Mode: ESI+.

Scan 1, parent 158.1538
158.154:100[precursor] 81.070:28[C6H9+ (C3H11NO lost)] 67.054:11[C5H7+ (C4H13NO lost)] 71.049:10[C4H7O+ (C5H13N lost)] 83.086:7[C6H11+ (C3H9NO lost)] 55.055:7[C4H7+] 123.117:7[C9H15+ (H2O + NH3 lost)] 140.144:4[C9H18N+ (H2O lost)] 97.101:3[C7H13+ (C2H7NO lost)] 56.050:2[C3H6N+] 95.086:2[C7H11+ (C2H9NO lost)] 60.045:2[C2H6NO+ (C7H14 lost)] 59.049:2[C3H7O+ (C6H13N lost)] 57.070:2[C4H9+] 69.070:1[C5H9+ (C4H11NO lost)] 70.065:1[C4H8N+ (C5H12O lost)] 98.097:1[C6H12N+ (C3H8O lost)] 141.127:1[C9H17O+ (NH3 lost)] 102.091:1[C5H12NO+ (C4H8 lost)] 96.045:1 126.092:1 143.081:1 143.086:1 130.065:1 130.073:1 58.065:1 85.065:1 57.034:1 140.107:1 128.144:1 88.076:1
Interpretation: C9H20NO+; most likely C9H19NO as [M+H]+. No structure assigned. It comes off at 14.5 min.

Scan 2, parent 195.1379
137.096:100[C9H13O+ (C3H6O lost)] 195.138:74[precursor] 177.128:43[C12H17O+ (H2O lost)] 135.117:43[C10H15+ (C2H4O2 lost)] 121.101:41[C9H13+ (C3H6O2 lost)] 138.066:28 181.071:26 149.096:26[C10H13O+ (C2H6O lost)] 135.081:20[C9H11O+ (C3H8O lost)] 107.086:20[C8H11+ (C4H8O2 lost)] 149.133:18[C11H17+ (CH2O2 lost)] 177.091:17 163.039:14 93.070:12[C7H9+] 159.117:11[C12H15+ (2 H2O lost)] 111.081:11[C7H11O+ (C5H8O lost)] 109.101:8[C8H13+ (C4H6O2 lost)] 163.076:7 177.055:7 85.065:7[C5H9O+] 121.065:7[C8H9O+ (C4H10O lost)] 163.061:7 153.091:7[C9H13O2+ (C3H6 lost)] 119.086:7[C9H11+ (C3H8O2 lost)] 95.086:6[C7H11+] 81.070:6[C6H9+] 167.107:6[C10H15O2+ (C2H4 lost)] 149.107:6 139.076:5[C8H11O2+ (C4H8 lost)] 123.080:5[C8H11O+ (C4H8O lost)] 131.086:5[C10H11+ (C2H8O2 lost)] 153.055:5 149.060:5 153.127:5[C10H17O+ (C2H2O lost)] 181.050:4 133.101:4[C10H13+ (C2H6O2 lost)]
Interpretation: Ion formula C12H19O2+; adduct and structure open. It comes off at 14.5 min.

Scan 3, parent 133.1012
133.101:100[precursor] 105.070:81[C8H9+ (C2H4 lost)] 91.054:15[C7H7+ (C3H6 lost)] 131.086:7 79.054:4[C6H7+ (C4H6 lost)] 55.055:2 103.054:2 118.078:2 93.070:2 115.054:2 117.070:1 123.081:1 105.034:1 118.041:1 119.019:1 90.948:1
Interpretation: Ion formula C10H13+; adduct and structure open. It comes off at 14.6 min.

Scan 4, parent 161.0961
161.096:100[precursor] 133.101:20[C10H13+ (CO lost)] 105.070:18[C8H9+ (C3H4O lost)] 133.065:13[C9H9O+ (C2H4 lost)] 119.086:13[C9H11+ (C2H2O lost)] 146.073:12[C10H10O+•] 143.086:7[C11H11+ (H2O lost)] 117.070:6[C9H9+ (C2H4O lost)] 91.054:4[C7H7+ (C4H6O lost)] 115.054:3[C9H7+ (C2H6O lost)] 129.053:2 143.049:2 128.062:2 131.086:2[C10H11+ (CH2O lost)] 69.034:1[C4H5O+ (C7H8 lost)] 69.070:1[C5H9+ (C6H4O lost)] 93.070:1[C7H9+ (C4H4O lost)] 146.974:1 121.065:1[C8H9O+ (C3H4 lost)] 55.054:1[C4H7+] 105.034:1[C7H5O+ (C4H8 lost)] 81.070:1 79.054:1 119.049:1 96.938:1 132.959:1 67.054:1
Interpretation: Ion formula C11H13O+; adduct and structure open. It comes off at 14.6 min.

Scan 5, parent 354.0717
138.055:100[C7H8NO2+ (piece *Cc1[nH]ccc(=O)c1OC)] 170.027:70[C7H8NO2S+ (piece *SCc1[nH]ccc(=O)c1OC)] 354.072:56[precursor] 110.060:48[C6H8NO+] 126.055:29[C6H8NO2+ (piece *c1[nH]ccc(=O)c1OC)] 185.052:24 156.066:23 321.092:15[C15H13F2N3O3+•] 170.081:6 320.084:6[C15H12F2N3O3+ (H2S lost)] 139.063:5 306.069:2[C14H10F2N3O3+ (CH4S lost)] 231.040:2 108.045:2[C6H6NO+] 136.051:2 103.039:1 334.066:1 158.027:1 121.052:1
Interpretation: Putatively 4'-O-Demethyl pantoprazole sulfide (C15H13F2N3O3S, [M+H]+): [nH]1ccc(=O)c(OC)c1CSc1nc2ccc(OC(F)F)cc2[nH]1. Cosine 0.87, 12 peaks. It comes off at 14.7 min.

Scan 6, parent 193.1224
193.123:100[precursor] 147.117:52[C11H15+ (CH2O2 lost)] 133.101:42[C10H13+ (C2H4O2 lost)] 175.112:35[C12H15O+ (H2O lost)] 175.076:17 147.081:15[C10H11O+ (C2H6O lost)] 105.070:15[C8H9+ (C4H8O2 lost)] 165.128:14[C11H17O+ (CO lost)] 119.086:13[C9H11+ (C3H6O2 lost)] 135.081:12[C9H11O+ (C3H6O lost)] 151.112:12[C10H15O+ (C2H2O lost)] 151.076:12[C9H11O2+ (C3H6 lost)] 107.086:11[C8H11+ (C4H6O2 lost)] 93.070:7[C7H9+] 123.081:7[C8H11O+ (C4H6O lost)] 121.101:7[C9H13+ (C3H4O2 lost)] 109.065:7[C7H9O+ (C5H8O lost)] 133.065:7[C9H9O+ (C3H8O lost)] 161.060:6 95.086:6[C7H11+ (C5H6O2 lost)] 165.091:6[C10H13O2+ (C2H4 lost)] 149.096:6[C10H13O+ (C2H4O lost)] 157.101:6[C12H13+ (2 H2O lost)] 109.101:6[C8H13+ (C4H4O2 lost)] 137.060:6[C8H9O2+ (C4H8 lost)] 166.123:5 137.096:5[C9H13O+ (C3H4O lost)] 81.070:5[C6H9+] 91.054:5[C7H7+] 95.049:4[C6H7O+ (C6H10O lost)] 69.034:4[C4H5O+] 175.148:4 123.117:4[C9H15+ (C3H2O2 lost)] 123.044:4[C7H7O2+ (C5H10 lost)] 135.117:3[C10H15+ (C2H2O2 lost)] 131.086:3[C10H11+ (C2H6O2 lost)]
Interpretation: Ion formula C12H17O2+; adduct and structure open. It comes off at 14.7 min.

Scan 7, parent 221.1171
175.112:100[C12H15O+ (CH2O2 lost)] 221.118:92[precursor] 161.096:35[C11H13O+ (C2H4O2 lost)] 203.107:32[C13H15O2+ (H2O lost)] 161.060:26[C10H9O2+ (C3H8O lost)] 161.133:24 135.081:19[C9H11O+ (C4H6O2 lost)] 133.101:19[C10H13+ (C3H4O3 lost)] 179.071:18[C10H11O3+ (C3H6 lost)] 203.143:18 163.112:17[C11H15O+ (C2H2O2 lost)] 147.117:15[C11H15+ (C2H2O3 lost)] 203.071:15 119.086:14[C9H11+] 179.107:13[C11H15O2+ (C2H2O lost)] 194.154:13 175.149:12 107.086:12[C8H11+] 133.065:11[C9H9O+ (C4H8O2 lost)] 175.076:11[C11H11O2+ (C2H6O lost)] 193.123:9[C12H17O2+ (CO lost)] 147.081:8[C10H11O+ (C3H6O2 lost)] 105.070:8[C8H9+] 157.101:8[C12H13+ (CH2O2 + H2O lost)] 123.081:8[C8H11O+ (C5H6O2 lost)] 149.096:8[C10H13O+ (C3H4O2 lost)] 159.117:7[C12H15+ (CH2O3 lost)] 121.101:7[C9H13+] 93.070:7[C7H9+] 56.050:7 137.096:7[C9H13O+ (C4H4O2 lost)] 55.055:7[C4H7+] 151.076:6[C9H11O2+ (C4H6O lost)] 193.087:6[C11H13O3+ (C2H4 lost)] 121.065:6[C8H9O+] 206.058:5
Interpretation: Ion formula C13H17O3+; adduct and structure open. It comes off at 14.8 min.

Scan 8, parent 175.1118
175.112:100[precursor] 147.081:14[C10H11O+ (C2H4 lost)] 133.065:11[C9H9O+ (C3H6 lost)] 119.086:10[C9H11+ (C3H4O lost)] 133.101:9[C10H13+ (C2H2O lost)] 161.010:9 157.101:9[C12H13+ (H2O lost)] 147.117:8[C11H15+ (CO lost)] 147.092:8 129.070:8[C10H9+ (C2H6O lost)] 105.070:7[C8H9+ (C4H6O lost)] 131.086:6[C10H11+ (C2H4O lost)] 91.054:4[C7H7+ (C5H8O lost)] 157.065:4 142.078:2[C11H10+•] 160.089:2[C11H12O+•] 81.070:2[C6H9+ (C6H6O lost)] 107.049:2[C7H7O+ (C5H8 lost)] 59.049:2[C3H7O+] 115.055:1[C9H7+ (C3H8O lost)] 69.070:1[C5H9+] 55.054:1[C4H7+] 119.049:1[C8H7O+ (C4H8 lost)] 107.086:1[C8H11+ (C4H4O lost)] 93.070:1[C7H9+ (C5H6O lost)] 146.995:1 95.086:1[C7H11+ (C5H4O lost)] 117.070:1[C9H9+ (C3H6O lost)] 69.034:1[C4H5O+] 147.044:1 121.065:1[C8H9O+ (C4H6 lost)] 145.101:1[C11H13+ (CH2O lost)] 132.979:1 79.054:1[C6H7+ (C6H8O lost)] 145.065:1[C10H9O+ (C2H6 lost)] 105.034:1
Interpretation: Ion formula C12H15O+; adduct and structure open. Possibly an in-source product of scan 7. It comes off at 14.8 min.

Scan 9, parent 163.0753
145.065:100[C10H9O+ (H2O lost)] 163.076:64[precursor] 117.070:27[C9H9+ (CH2O2 lost)] 135.081:10[C9H11O+ (CO lost)] 107.086:9[C8H11+ (C2O2 lost)] 145.101:9 121.101:8 135.117:5 121.065:5[C8H9O+ (C2H2O lost)] 93.070:4[C7H9+ (C3H2O2 lost)] 133.029:4 135.044:3 119.086:3 79.054:2 105.070:2 91.054:2 81.070:1 107.049:1 105.034:1 130.078:1
Interpretation: Ion formula C10H11O2+; adduct and structure open. It comes off at 14.9 min.

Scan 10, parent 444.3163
89.060:100[C4H9O2+] 133.086:28[C6H13O3+] 177.112:17[C8H17O4+] 59.049:13[C3H7O+] 87.044:6[C4H7O2+] 117.091:4[C6H13O2+] 131.070:4 103.076:3 426.301:2 80.055:2 103.039:2 73.029:2 107.070:2 147.102:1 235.154:1 207.092:1 102.068:1 57.034:1 195.123:1 73.065:1
Interpretation: C20H46NO9+; most likely C20H42O9 as [M+NH4]+. No structure assigned. Likely class: Organooxygen compounds. It comes off at 14.9 min.
Possible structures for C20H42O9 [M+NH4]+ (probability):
  CC(O)COC(C)COC(C)COC(C)COCCOCCOCCOCCO (in silico), p=12%
  CC(CO)OCC(C)OCC(C)OCC(C)OCCOCCOCCOCCO (in silico), p=9%
  other, p=79%

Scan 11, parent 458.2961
103.039:100[C4H7O3+] 89.060:13[C4H9O2+] 59.049:11[C3H7O+] 163.097:9[C7H15O4+] 87.044:8[C4H7O2+] 133.086:7[C6H13O3+] 147.065:5[C6H11O4+] 141.091:5[C8H13O2+] 117.055:4 191.092:3 117.091:3 103.075:3 119.071:2 131.071:2 77.060:2 80.055:2 102.068:1 73.029:1 177.113:1 107.070:1
Interpretation: C20H44NO10+; most likely C20H40O10 as [M+NH4]+. No structure assigned. It comes off at 15.0 min.
Possible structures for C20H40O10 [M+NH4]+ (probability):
  CC(C)(C)OC(=O)COCCOCCOCCOCCOCCOCCOCCO, p=44%
  CCCCOC(=O)COCCOCCOCCOCCOCCOCCOCCO, p=4%
  other, p=52%

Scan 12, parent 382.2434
117.055:100[C5H9O3+] 59.049:46[C3H7O+] 115.076:14[C6H11O2+] 175.097:3 97.065:2 77.060:2 89.060:2 310.132:2 117.091:2 57.034:1 131.070:1 74.096:1 135.065:1 91.075:1
Interpretation: C17H36NO8+; most likely C17H32O8 as [M+NH4]+. No structure assigned. It comes off at 15.0 min.

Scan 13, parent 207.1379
207.138:100[precursor] 147.117:34[C11H15+ (C2H4O2 lost)] 189.128:30[C13H17O+ (H2O lost)] 161.133:26[C12H17+ (CH2O2 lost)] 149.096:17[C10H13O+ (C3H6O lost)] 161.096:17[C11H13O+ (C2H6O lost)] 133.101:16[C10H13+ (C3H6O2 lost)] 189.091:14 119.086:14[C9H11+ (C4H8O2 lost)] 147.081:11[C10H11O+ (C3H8O lost)] 165.128:10[C11H17O+ (C2H2O lost)] 189.055:9 165.091:9[C10H13O2+ (C3H6 lost)] 107.086:9[C8H11+] 105.070:7[C8H9+] 121.101:7[C9H13+ (C4H6O2 lost)] 123.081:7[C8H11O+ (C5H8O lost)] 151.076:6[C9H11O2+ (C4H8 lost)] 179.107:6[C11H15O2+ (C2H4 lost)] 171.117:6[C13H15+ (2 H2O lost)] 163.112:6[C11H15O+ (C2H4O lost)] 179.143:6[C12H19O+ (CO lost)] 109.065:6[C7H9O+ (C6H10O lost)] 137.096:5[C9H13O+ (C4H6O lost)] 145.101:5[C11H13+ (C2H6O2 lost)] 175.076:5 93.070:4[C7H9+] 69.034:4[C4H5O+] 165.055:4 161.060:4 135.081:4[C9H11O+ (C4H8O lost)] 69.070:4[C5H9+] 137.060:3[C8H9O2+ (C5H10 lost)] 109.101:3[C8H13+ (C5H6O2 lost)] 95.086:3[C7H11+] 81.070:3[C6H9+]
Interpretation: Ion formula C13H19O2+; adduct and structure open. It comes off at 15.0 min.
Possible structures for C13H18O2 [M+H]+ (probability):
  3,5,5-trimethyl-4-[(E)-3-oxobut-1-enyl]cyclohex-3-en-1-one, CC(=O)C=CC1=C(C)CC(=O)CC1(C)C, p=6%
  4-Oxo-b-ionone, CC(=O)C=CC1=C(C)C(=O)CCC1(C)C, p=4%
  other, p=90%

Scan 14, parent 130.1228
130.123:100[precursor] 88.076:33[C4H10NO+ (C3H6 lost)] 74.060:14[C3H8NO+ (C4H8 lost)] 57.070:11[C4H9+ (C3H7NO lost)] 85.101:4[C6H13+ (CH3NO lost)] 102.092:3[C5H12NO+ (C2H4 lost)] 74.097:2[C4H12N+ (C3H4O lost)] 84.045:2 71.049:2[C4H7O+ (C3H9N lost)] 60.045:2[C2H6NO+ (C5H10 lost)] 69.070:2[C5H9+ (C2H7NO lost)] 115.054:1 98.060:1 100.076:1 56.050:1 86.060:1 70.065:1 95.086:1 113.096:1 53.003:1 57.034:1 112.076:1 85.065:1
Interpretation: C7H16NO+; most likely C7H15NO as [M+H]+. No structure assigned. Likely class: Fatty Acyls. It comes off at 15.0 min.
Possible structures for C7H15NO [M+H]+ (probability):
  Heptanamide, CCCCCCC(N)=O, p=40%
  other, p=60%

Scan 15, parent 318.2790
318.279:100[precursor] 226.217:28[C14H28NO+ (C7H8 lost)] 91.054:25[C7H7+] 58.065:6[C3H8N+] 301.174:6 120.056:4 121.059:2 134.071:2 246.169:1 135.075:1 136.120:1 300.125:1 135.117:1 300.161:1 121.101:1 122.105:1 93.070:1
Interpretation: C21H36NO+; most likely C21H36NO as [M]+. No structure assigned. Likely class: Benzene and substituted derivatives. It comes off at 15.1 min.
Possible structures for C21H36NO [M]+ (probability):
  CC(=O)CCCCCCCCCC[N+](C)(C)Cc1ccccc1 (in silico), p=23%
  other, p=77%

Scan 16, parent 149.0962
149.096:100[precursor] 107.086:25[C8H11+ (C2H2O lost)] 93.070:21[C7H9+ (C3H4O lost)] 121.065:17[C8H9O+ (C2H4 lost)] 121.101:16[C9H13+ (CO lost)] 105.070:12[C8H9+ (C2H4O lost)] 121.029:10 131.086:9[C10H11+ (H2O lost)] 79.054:7[C6H7+ (C4H6O lost)] 91.054:7[C7H7+ (C3H6O lost)] 109.065:4[C7H9O+ (C3H4 lost)] 107.049:3[C7H7O+ (C3H6 lost)] 81.070:3[C6H9+ (C4H4O lost)] 131.049:3 69.034:3[C4H5O+ (C6H8 lost)] 105.034:3[C7H5O+ (C3H8 lost)] 55.018:3[C3H3O+ (C7H10 lost)] 65.039:2[C5H5+ (C5H8O lost)] 121.040:2 116.062:2 103.054:1[C8H7+ (C2H6O lost)] 69.070:1[C5H9+ (C5H4O lost)] 89.076:1 95.049:1[C6H7O+ (C4H6 lost)] 119.086:1[C9H11+ (CH2O lost)] 93.034:1[C6H5O+ (C4H8 lost)] 67.054:1 55.054:1 129.070:1 81.034:1 123.081:1 111.044:1 134.073:1
Interpretation: Ion formula C10H13O+; adduct and structure open. It comes off at 15.1 min.

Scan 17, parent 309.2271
59.049:100[C3H7O+] 117.091:14[C6H13O2+] 57.034:8[C3H5O+] 291.157:7 245.154:4 109.101:3 231.102:3 231.138:2 291.122:2 263.128:2 247.168:2 99.081:2 126.092:2 245.117:2 150.092:2 263.164:2 273.147:2 277.142:2 107.086:2 133.101:2 203.107:2 227.143:2 81.070:2 217.123:2 111.081:2 95.086:2 149.096:2 93.070:2 249.149:2 292.227:1 189.128:1 175.112:1 97.065:1 109.065:1 203.143:1 145.101:1
Interpretation: C15H33O6+; most likely C15H32O6 as [M+H]+. No structure assigned. It comes off at 15.1 min.

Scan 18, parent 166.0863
166.087:100[precursor] 151.063:13[C8H9NO2+•] 148.076:4[C9H10NO+ (H2O lost)] 110.060:4[C6H8NO+ (C3H4O lost)] 106.065:3[C7H8N+ (C2H4O2 lost)] 138.092:2[C8H12NO+ (CO lost)] 138.128:2 124.076:2[C7H10NO+ (C2H2O lost)] 122.097:2[C8H12N+ (CO2 lost)] 120.089:2 134.071:1 148.084:1 110.097:1[C7H12N+ (C2O2 lost)] 107.073:1 120.081:1[C8H10N+ (CH2O2 lost)] 98.060:1[C5H8NO+ (C4H4O lost)] 134.060:1[C8H8NO+ (CH4O lost)] 120.020:1 138.100:1 123.081:1[C8H11O+ (HNCO lost)] 95.086:1[C7H11+ (C2HNO2 lost)] 124.084:1 81.070:1[C6H9+ (C3H3NO2 lost)] 124.112:1 123.117:1
Interpretation: Ion formula C9H12NO2+; adduct and structure open. It comes off at 15.1 min.

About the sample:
Acquired on: Q Exactive HF
This injection: method: LC-HRMS Q Exactive HF, positive mode; material: river surface water; extract: solid-phase extraction (HLB disk), acetonitrile/water 10:90; setting: river, Luxembourg monitoring
Project: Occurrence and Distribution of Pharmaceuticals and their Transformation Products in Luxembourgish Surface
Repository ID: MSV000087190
